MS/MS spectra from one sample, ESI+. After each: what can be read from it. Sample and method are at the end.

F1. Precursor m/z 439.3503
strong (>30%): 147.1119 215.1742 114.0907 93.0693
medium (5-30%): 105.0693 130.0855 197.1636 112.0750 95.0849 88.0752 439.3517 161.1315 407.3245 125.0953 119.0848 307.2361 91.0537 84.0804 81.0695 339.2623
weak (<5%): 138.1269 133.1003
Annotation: Ion C25H47N2O4+, likely [M+H]+ of C25H46N2O4; structure open. It comes off at 6.5 min.
Annotated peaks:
- 81.0695 = C6H9+
- 84.0804 = C5H10N+
- 88.0752 = C4H10NO+
- 91.0537 = C7H7+
- 93.0693 = C7H9+
- 95.0849 = C7H11+
- 105.0693 = C8H9+
- 112.0750 = C6H10NO+
- 114.0907 = C6H12NO+
- 119.0848 = C9H11+
- 125.0953 = C8H13O+
- 130.0855 = C6H12NO2+
- 133.1003 = C10H13+
- 138.1269 = C9H16N+
- 147.1119 = C6H15N2O2+
- 161.1315 = C12H17+
- 197.1636 = C11H21N2O+
- 215.1742 = C11H23N2O2+
- 307.2361 = C18H31N2O2+
- 339.2623 = C19H35N2O3+
- 407.3245 = C24H43N2O3+ loss of CH4O
- 439.3517 = precursor

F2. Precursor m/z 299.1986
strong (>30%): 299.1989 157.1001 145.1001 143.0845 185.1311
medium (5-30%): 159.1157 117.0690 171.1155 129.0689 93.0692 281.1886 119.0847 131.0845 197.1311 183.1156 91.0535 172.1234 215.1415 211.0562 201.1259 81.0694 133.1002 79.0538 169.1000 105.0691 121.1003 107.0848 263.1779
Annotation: Composition C20H27O2+; not identified further. It comes off at 6.6 min.
Annotated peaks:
- 79.0538 = C6H7+
- 81.0694 = C6H9+
- 91.0535 = C7H7+
- 93.0692 = C7H9+
- 105.0691 = C8H9+
- 107.0848 = C8H11+
- 117.0690 = C9H9+
- 119.0847 = C9H11+
- 121.1003 = C9H13+
- 129.0689 = C10H9+
- 131.0845 = C10H11+
- 133.1002 = C10H13+
- 143.0845 = C11H11+
- 145.1001 = C11H13+
- 157.1001 = C12H13+
- 159.1157 = C12H15+
- 169.1000 = C13H13+
- 171.1155 = C13H15+
- 172.1234 = C13H16+•
- 183.1156 = C14H15+
- 185.1311 = C14H17+
- 197.1311 = C15H17+
- 201.1259 = C14H17O+ loss of C6H10O
- 215.1415 = C15H19O+ loss of C5H8O
- 263.1779 = C20H23+ loss of 2 H2O
- 281.1886 = C20H25O+ loss of H2O
- 299.1989 = precursor

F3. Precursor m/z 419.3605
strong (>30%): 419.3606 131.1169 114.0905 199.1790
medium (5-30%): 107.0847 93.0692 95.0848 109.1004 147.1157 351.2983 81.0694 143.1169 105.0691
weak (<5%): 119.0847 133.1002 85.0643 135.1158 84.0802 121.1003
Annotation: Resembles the [M+H]+ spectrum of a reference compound (CC(=O)NCCCCNC(C)C1CCC2C3CCC4CC(O)CCC4(C)C3CCC12C, m/z 433.3789); the precursor differs by -CH2. Likely C26H46N2O2, observed as [M+H]+. The link is tentative. It comes off at 6.6 min.
Annotated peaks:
- 81.0694 = C6H9+
- 93.0692 = C7H9+
- 95.0848 = C7H11+
- 105.0691 = C8H9+
- 107.0847 = C8H11+
- 109.1004 = C8H13+
- 114.0905 = C6H12NO+
- 119.0847 = C9H11+
- 121.1003 = C9H13+
- 131.1169 = C6H15N2O+
- 133.1002 = C10H13+
- 135.1158 = C10H15+
- 147.1157 = C11H15+
- 419.3606 = precursor

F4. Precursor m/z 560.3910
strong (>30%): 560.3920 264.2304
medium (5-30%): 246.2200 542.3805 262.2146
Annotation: Precursor ion composition C33H54NO6+; no structure assigned. It comes off at 6.6 min.
Annotated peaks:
- 246.2200 = C17H28N+
- 262.2146 = C17H28NO+
- 264.2304 = C17H30NO+
- 542.3805 = C33H52NO5+ loss of H2O
- 560.3920 = precursor

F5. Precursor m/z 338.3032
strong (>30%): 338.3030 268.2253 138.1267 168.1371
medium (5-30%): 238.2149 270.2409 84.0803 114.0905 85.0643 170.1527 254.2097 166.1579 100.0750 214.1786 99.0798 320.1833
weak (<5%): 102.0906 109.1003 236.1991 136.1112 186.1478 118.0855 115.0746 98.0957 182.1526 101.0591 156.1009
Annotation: Composition C21H40NO2+; not identified further. It comes off at 6.6 min.
Annotated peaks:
- 84.0803 = C5H10N+
- 85.0643 = C5H9O+
- 98.0957 = C6H12N+
- 99.0798 = C6H11O+
- 100.0750 = C5H10NO+
- 101.0591 = C5H9O2+
- 102.0906 = C5H12NO+
- 109.1003 = C8H13+
- 114.0905 = C6H12NO+
- 115.0746 = C6H11O2+
- 118.0855 = C5H12NO2+
- 136.1112 = C9H14N+
- 138.1267 = C9H16N+
- 156.1009 = C8H14NO2+
- 166.1579 = C11H20N+
- 168.1371 = C10H18NO+
- 170.1527 = C10H20NO+
- 182.1526 = C11H20NO+
- 186.1478 = C10H20NO2+
- 214.1786 = C12H24NO2+
- 236.1991 = C15H26NO+
- 238.2149 = C15H28NO+
- 254.2097 = C15H28NO2+ loss of C6H12
- 268.2253 = C16H30NO2+ loss of C5H10
- 270.2409 = C16H32NO2+ loss of C5H8
- 338.3030 = precursor

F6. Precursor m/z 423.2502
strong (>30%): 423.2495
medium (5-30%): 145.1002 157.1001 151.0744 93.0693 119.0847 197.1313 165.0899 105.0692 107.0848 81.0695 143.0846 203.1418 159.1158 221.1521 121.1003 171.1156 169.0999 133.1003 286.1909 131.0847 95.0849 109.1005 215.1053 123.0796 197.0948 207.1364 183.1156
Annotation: Composition C27H35O4+; not identified further. It comes off at 6.7 min.
Annotated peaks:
- 81.0695 = C6H9+
- 93.0693 = C7H9+
- 95.0849 = C7H11+
- 105.0692 = C8H9+
- 107.0848 = C8H11+
- 109.1005 = C8H13+
- 119.0847 = C9H11+
- 121.1003 = C9H13+
- 123.0796 = C8H11O+
- 131.0847 = C10H11+
- 133.1003 = C10H13+
- 143.0846 = C11H11+
- 145.1002 = C11H13+
- 151.0744 = C9H11O2+
- 157.1001 = C12H13+
- 159.1158 = C12H15+
- 165.0899 = C10H13O2+
- 169.0999 = C13H13+
- 171.1156 = C13H15+
- 183.1156 = C14H15+
- 197.0948 = C14H13O+
- 197.1313 = C15H17+
- 203.1418 = C14H19O+
- 207.1364 = C13H19O2+
- 215.1053 = C14H15O2+
- 221.1521 = C14H21O2+
- 286.1909 = C19H26O2+•
- 423.2495 = precursor

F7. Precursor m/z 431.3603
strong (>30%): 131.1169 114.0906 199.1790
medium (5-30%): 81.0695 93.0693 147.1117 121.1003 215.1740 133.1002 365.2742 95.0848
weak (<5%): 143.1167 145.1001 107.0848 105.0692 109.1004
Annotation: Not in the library, but it fragments like a known compound (CC(=O)NCCCCNC(C)C1CCC2C3CCC4CC(O)CCC4(C)C3CCC12C) offset by -2.0157 = -H2. Formula C27H46N2O2, [M+H]+. The scaffold is a hypothesis. It comes off at 6.7 min.
Annotated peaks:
- 81.0695 = C6H9+
- 93.0693 = C7H9+
- 95.0848 = C7H11+
- 105.0692 = C8H9+
- 107.0848 = C8H11+
- 109.1004 = C8H13+
- 114.0906 = C6H12NO+
- 121.1003 = C9H13+
- 131.1169 = C6H15N2O+
- 133.1002 = C10H13+
- 145.1001 = C11H13+
- 147.1117 = C6H15N2O2+

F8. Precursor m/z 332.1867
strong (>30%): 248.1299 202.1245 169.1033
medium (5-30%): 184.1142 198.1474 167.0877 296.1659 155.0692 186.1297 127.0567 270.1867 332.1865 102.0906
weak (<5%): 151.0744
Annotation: Ion C16H30NO4S+, likely [M+H]+ of C16H29NO4S; structure open. It comes off at 6.7 min.
Annotated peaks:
- 102.0906 = C5H12NO+
- 127.0567 = C7H11S+
- 151.0744 = C9H11O2+
- 155.0692 = C8H11O3+
- 167.0877 = C10H15S+
- 169.1033 = C10H17S+
- 184.1142 = C10H18NS+
- 186.1297 = C10H20NS+
- 198.1474 = C11H20NO2+
- 202.1245 = C10H20NOS+
- 248.1299 = C11H22NO3S+ loss of C5H8O
- 270.1867 = C15H28NOS+ loss of CH2O3
- 296.1659 = C16H26NO2S+ loss of 2 H2O
- 332.1865 = precursor

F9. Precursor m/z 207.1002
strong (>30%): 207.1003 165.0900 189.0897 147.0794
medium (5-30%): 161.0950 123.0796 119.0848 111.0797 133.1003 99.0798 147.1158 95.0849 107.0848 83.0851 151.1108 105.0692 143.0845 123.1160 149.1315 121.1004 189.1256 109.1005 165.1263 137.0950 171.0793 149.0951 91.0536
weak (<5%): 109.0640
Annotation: Composition C12H15O3+; not identified further. It comes off at 6.7 min.
Annotated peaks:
- 83.0851 = C6H11+
- 91.0536 = C7H7+
- 95.0849 = C7H11+
- 99.0798 = C6H11O+
- 105.0692 = C8H9+
- 107.0848 = C8H11+
- 109.0640 = C7H9O+ loss of C5H6O2
- 109.1005 = C8H13+ loss of C4H2O3
- 111.0797 = C7H11O+ loss of C5H4O2
- 119.0848 = C9H11+ loss of C3H4O3
- 121.1004 = C9H13+ loss of C3H2O3
- 123.0796 = C8H11O+ loss of C4H4O2
- 123.1160 = C9H15+ loss of C3O3
- 133.1003 = C10H13+ loss of C2H2O3
- 137.0950 = C9H13O+ loss of C3H2O2
- 143.0845 = C11H11+ loss of CH2O2 + H2O
- 147.0794 = C10H11O+ loss of C2H4O2
- 149.0951 = C10H13O+ loss of C2H2O2
- 151.1108 = C10H15O+ loss of C2O2
- 161.0950 = C11H13O+ loss of CH2O2
- 165.0900 = C10H13O2+ loss of C2H2O
- 171.0793 = C12H11O+ loss of 2 H2O
- 189.0897 = C12H13O2+ loss of H2O
- 207.1003 = precursor

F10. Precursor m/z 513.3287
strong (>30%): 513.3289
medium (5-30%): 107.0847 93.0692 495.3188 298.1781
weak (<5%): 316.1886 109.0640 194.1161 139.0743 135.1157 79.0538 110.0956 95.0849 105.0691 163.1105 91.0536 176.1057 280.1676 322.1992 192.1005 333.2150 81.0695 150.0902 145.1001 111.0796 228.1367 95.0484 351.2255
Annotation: Composition C30H45N2O5+; not identified further. It comes off at 6.8 min.
Annotated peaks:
- 79.0538 = C6H7+
- 81.0695 = C6H9+
- 91.0536 = C7H7+
- 93.0692 = C7H9+
- 95.0484 = C6H7O+
- 95.0849 = C7H11+
- 105.0691 = C8H9+
- 107.0847 = C8H11+
- 109.0640 = C7H9O+
- 110.0956 = C7H12N+
- 111.0796 = C7H11O+
- 135.1157 = C10H15+
- 139.0743 = C8H11O2+
- 145.1001 = C11H13+
- 150.0902 = C9H12NO+
- 163.1105 = C11H15O+
- 176.1057 = C11H14NO+
- 192.1005 = C11H14NO2+
- 194.1161 = C11H16NO2+
- 228.1367 = C15H18NO+
- 280.1676 = C19H22NO+
- 298.1781 = C19H24NO2+
- 316.1886 = C19H26NO3+
- 322.1992 = C18H28NO4+
- 333.2150 = C19H29N2O3+
- 351.2255 = C19H31N2O4+
- 495.3188 = C30H43N2O4+ loss of H2O
- 513.3289 = precursor

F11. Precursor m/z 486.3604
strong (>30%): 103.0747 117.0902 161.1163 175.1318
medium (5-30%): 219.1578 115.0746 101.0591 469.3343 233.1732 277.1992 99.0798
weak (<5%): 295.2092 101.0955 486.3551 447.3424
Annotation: Ion C23H52NO9+, likely [M+NH4]+ of C23H48O9; structure open. It comes off at 6.8 min.
Annotated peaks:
- 99.0798 = C6H11O+
- 101.0591 = C5H9O2+
- 101.0955 = C6H13O+
- 103.0747 = C5H11O2+
- 115.0746 = C6H11O2+
- 117.0902 = C6H13O2+
- 161.1163 = C8H17O3+
- 175.1318 = C9H19O3+
- 219.1578 = C11H23O4+
- 233.1732 = C12H25O4+
- 295.2092 = C14H31O6+
- 469.3343 = C23H49O9+ loss of NH3
- 486.3551 = precursor

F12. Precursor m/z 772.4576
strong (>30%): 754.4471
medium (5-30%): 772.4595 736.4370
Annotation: Ion C43H66NO11+, likely [M+H]+ of C43H65NO11; structure open. It comes off at 6.8 min.
Ranked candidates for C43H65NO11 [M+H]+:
- C=C1CCCC2=NCC(C)C(C)CC23CCC(C(O)CCC(=O)O)=CC3C2OC3(CC4CCCC5(CCC6(OC(C1)CC(O)C6O)O5)O4)CC(C)C(O)C2O3 (in silico): 0.12
- none of these: 0.88
Annotated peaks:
- 736.4370 = C43H62NO9+ loss of 2 H2O
- 754.4471 = C43H64NO10+ loss of H2O
- 772.4595 = precursor

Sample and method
Source given for the study: environmental samples
MS platform: Q Exactive
Material: sea spray aerosol
Bloom: 1
Setting: BEAST 2018 mesocosm experiment
Study: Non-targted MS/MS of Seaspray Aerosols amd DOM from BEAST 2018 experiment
